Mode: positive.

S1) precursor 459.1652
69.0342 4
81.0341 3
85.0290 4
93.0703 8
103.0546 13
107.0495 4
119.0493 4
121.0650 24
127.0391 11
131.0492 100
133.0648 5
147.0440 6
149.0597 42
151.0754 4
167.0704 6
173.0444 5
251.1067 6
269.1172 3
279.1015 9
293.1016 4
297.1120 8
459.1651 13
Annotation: Composition C24H27O9+; not identified further. (p = 0.99). tR 115 s.
Annotated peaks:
93.0703: C7H9+
103.0546: C8H7+
121.0650: C8H9O+
127.0391: C6H7O3+
131.0492: C9H7O+
133.0648: C9H9O+
147.0440: C9H7O2+
149.0597: C9H9O2+
151.0754: C9H11O2+
167.0704: C9H11O3+
173.0444: C7H9O5+
251.1067: C17H15O2+
279.1015: C18H15O3+
297.1120: C18H17O4+
459.1651: C24H27O9+ precursor

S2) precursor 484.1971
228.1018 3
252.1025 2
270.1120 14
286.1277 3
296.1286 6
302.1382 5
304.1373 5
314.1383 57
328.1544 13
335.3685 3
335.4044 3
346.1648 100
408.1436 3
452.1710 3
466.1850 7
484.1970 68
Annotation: Tentative composition C26H30NO8+. (p = 0.66). tR 120 s.
Annotated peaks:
270.1120: C16H16NO3+
296.1286: C18H18NO3+
302.1382: C17H20NO4+
314.1383: C18H20NO4+
328.1544: C19H22NO4+
346.1648: C19H24NO5+
466.1850: C26H28NO7+
484.1970: C26H30NO8+ precursor

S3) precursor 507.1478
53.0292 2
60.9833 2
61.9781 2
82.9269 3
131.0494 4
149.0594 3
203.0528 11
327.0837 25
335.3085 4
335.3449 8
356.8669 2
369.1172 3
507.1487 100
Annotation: Ion C22H28NaO12+, likely [M+Na]+ of C22H28O12; structure open. (p = 0.93). tR 125 s.
Annotated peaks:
131.0494: C9H7O+
149.0594: C9H9O2+
203.0528: C6H12NaO6+
327.0837: C16H16NaO6+
507.1487: C22H28NaO12+ precursor
Ranked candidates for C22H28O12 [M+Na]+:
O=C(OC1CC(O)(CO)C2C(OC3OC(CO)C(O)C(O)C3O)OC=CC12)c1ccc(O)cc1 0.08
3,4-Dihydrocatalposide, O=C(OC1C2CCOC(OC3OC(CO)C(O)C(O)C3O)C2C2(CO)OC12)c1ccc(O)cc1 0.04
something else 0.88

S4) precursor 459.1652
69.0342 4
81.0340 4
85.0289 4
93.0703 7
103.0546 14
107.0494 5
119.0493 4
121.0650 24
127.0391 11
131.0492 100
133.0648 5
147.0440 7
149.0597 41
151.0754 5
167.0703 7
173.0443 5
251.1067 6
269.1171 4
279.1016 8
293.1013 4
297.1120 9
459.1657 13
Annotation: Composition C24H27O9+; not identified further. (p = 0.99). tR 137 s.
Annotated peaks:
85.0289: C4H5O2+
93.0703: C7H9+
103.0546: C8H7+
107.0494: C7H7O+
121.0650: C8H9O+
127.0391: C6H7O3+
131.0492: C9H7O+
133.0648: C9H9O+
147.0440: C9H7O2+
149.0597: C9H9O2+
151.0754: C9H11O2+
167.0703: C9H11O3+
173.0443: C7H9O5+
251.1067: C17H15O2+
279.1016: C18H15O3+
297.1120: C18H17O4+
459.1657: C24H27O9+ precursor

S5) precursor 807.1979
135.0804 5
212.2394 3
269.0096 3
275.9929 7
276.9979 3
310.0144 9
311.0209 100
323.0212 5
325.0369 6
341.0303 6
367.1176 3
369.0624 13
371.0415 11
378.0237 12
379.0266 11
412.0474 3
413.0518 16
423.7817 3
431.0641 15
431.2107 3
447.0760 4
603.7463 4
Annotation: No confident match or formula. tR 181 s.

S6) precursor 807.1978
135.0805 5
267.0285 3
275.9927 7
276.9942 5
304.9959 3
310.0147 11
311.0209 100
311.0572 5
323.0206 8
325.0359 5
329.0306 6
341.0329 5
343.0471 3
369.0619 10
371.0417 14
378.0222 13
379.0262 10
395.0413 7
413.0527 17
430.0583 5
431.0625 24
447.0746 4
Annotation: Unknown. tR 182 s.

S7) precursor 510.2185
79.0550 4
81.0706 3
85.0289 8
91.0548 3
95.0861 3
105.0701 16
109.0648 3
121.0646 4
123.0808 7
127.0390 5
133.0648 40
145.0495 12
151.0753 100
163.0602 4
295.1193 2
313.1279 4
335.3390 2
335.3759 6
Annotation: Ion C21H36NO13+, likely [M+NH4]+ of C21H32O13; structure open. (p = 1.00). tR 196 s.
Annotated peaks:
85.0289: C4H5O2+
105.0701: C8H9+
123.0808: C8H11O+
127.0390: C6H7O3+
133.0648: C9H9O+
145.0495: C6H9O4+
151.0753: C9H11O2+
163.0602: C6H11O5+
313.1279: C15H21O7+

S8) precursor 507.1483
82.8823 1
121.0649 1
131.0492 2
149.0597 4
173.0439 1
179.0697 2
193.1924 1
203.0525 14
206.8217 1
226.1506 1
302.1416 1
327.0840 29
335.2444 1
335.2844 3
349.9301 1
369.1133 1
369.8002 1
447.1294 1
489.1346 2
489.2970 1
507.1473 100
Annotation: Ion C22H28NaO12+, likely [M+Na]+ of C22H28O12; structure open. (p = 0.96). tR 201 s.
Annotated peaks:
131.0492: C9H7O+
149.0597: C9H9O2+
179.0697: C10H11O3+
203.0525: C6H12NaO6+
327.0840: C16H16NaO6+
489.1346: C22H26NaO11+
507.1473: C22H28NaO12+ precursor
Ranked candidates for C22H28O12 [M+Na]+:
O=C(OC1CC(O)(CO)C2C(OC3OC(CO)C(O)C(O)C3O)OC=CC12)c1ccc(O)cc1 0.08
3,4-Dihydrocatalposide, O=C(OC1C2CCOC(OC3OC(CO)C(O)C(O)C3O)C2C2(CO)OC12)c1ccc(O)cc1 0.04
something else 0.88

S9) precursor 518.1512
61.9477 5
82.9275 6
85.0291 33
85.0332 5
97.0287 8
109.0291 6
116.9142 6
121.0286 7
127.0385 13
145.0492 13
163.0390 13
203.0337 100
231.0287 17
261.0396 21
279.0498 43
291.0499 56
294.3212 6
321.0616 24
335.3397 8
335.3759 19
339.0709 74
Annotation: Ion C21H28NO14+, likely [M+NH4]+ of C21H24O14; structure open. (p = 0.97). tR 202 s.
Annotated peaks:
85.0291: C4H5O2+
97.0287: C5H5O2+
109.0291: C6H5O2+
121.0286: C7H5O2+
127.0385: C6H7O3+
145.0492: C6H9O4+
163.0390: C9H7O3+
203.0337: C11H7O4+
231.0287: C12H7O5+
261.0396: C13H9O6+
279.0498: C13H11O7+
291.0499: C14H11O7+
321.0616: C15H13O8+
339.0709: C15H15O9+

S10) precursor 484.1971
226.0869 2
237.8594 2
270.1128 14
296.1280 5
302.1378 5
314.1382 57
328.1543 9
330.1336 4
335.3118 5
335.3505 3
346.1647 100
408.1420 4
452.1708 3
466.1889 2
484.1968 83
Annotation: Tentative composition C26H30NO8+. (p = 0.66). tR 209 s.
Annotated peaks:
270.1128: C16H16NO3+
296.1280: C18H18NO3+
302.1378: C17H20NO4+
314.1382: C18H20NO4+
328.1543: C19H22NO4+
346.1647: C19H24NO5+
484.1968: C26H30NO8+ precursor

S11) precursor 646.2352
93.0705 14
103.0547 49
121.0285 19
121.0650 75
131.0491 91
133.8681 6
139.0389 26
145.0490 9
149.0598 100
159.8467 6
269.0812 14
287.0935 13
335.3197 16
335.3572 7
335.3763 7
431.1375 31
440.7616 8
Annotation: Ion C28H40NO16+, likely [M+NH4]+ of C28H36O16; structure open. (p = 0.97). tR 212 s.
Annotated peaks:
93.0705: C7H9+
103.0547: C8H7+
121.0285: C7H5O2+
121.0650: C8H9O+
131.0491: C9H7O+
139.0389: C7H7O3+
145.0490: C6H9O4+
149.0598: C9H9O2+
269.0812: C16H13O4+
287.0935: C19H13NO2+•
Ranked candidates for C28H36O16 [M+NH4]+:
O=C(OCC1=CC(OC2OC(CO)C(O)C(O)C2O)C2C=COC(OC3OC(CO)C(O)C(O)C3O)C12)c1ccc(O)cc1 (in silico) 0.07
O=C(OCC1=CC(O)C2C=COC(OC3OC(COC4OC(CO)C(O)C(O)C4O)C(O)C(O)C3O)C12)c1ccc(O)cc1 (in silico) 0.03
something else 0.90

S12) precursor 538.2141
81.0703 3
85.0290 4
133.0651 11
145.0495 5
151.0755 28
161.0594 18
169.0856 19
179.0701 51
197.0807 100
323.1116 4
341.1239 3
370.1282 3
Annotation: Ion C22H36NO14+, likely [M+NH4]+ of C22H32O14; structure open. (p = 0.99). tR 216 s.
Annotated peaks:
133.0651: C9H9O+
145.0495: C6H9O4+
151.0755: C9H11O2+
161.0594: C10H9O2+
169.0856: C9H13O3+
179.0701: C10H11O3+
197.0807: C10H13O4+

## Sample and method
Species: Vitex agnus-castus
Mass spectrometer: Orbitrap Fusion
Setting: botanical garden, adult live plants
Material: leaf
Data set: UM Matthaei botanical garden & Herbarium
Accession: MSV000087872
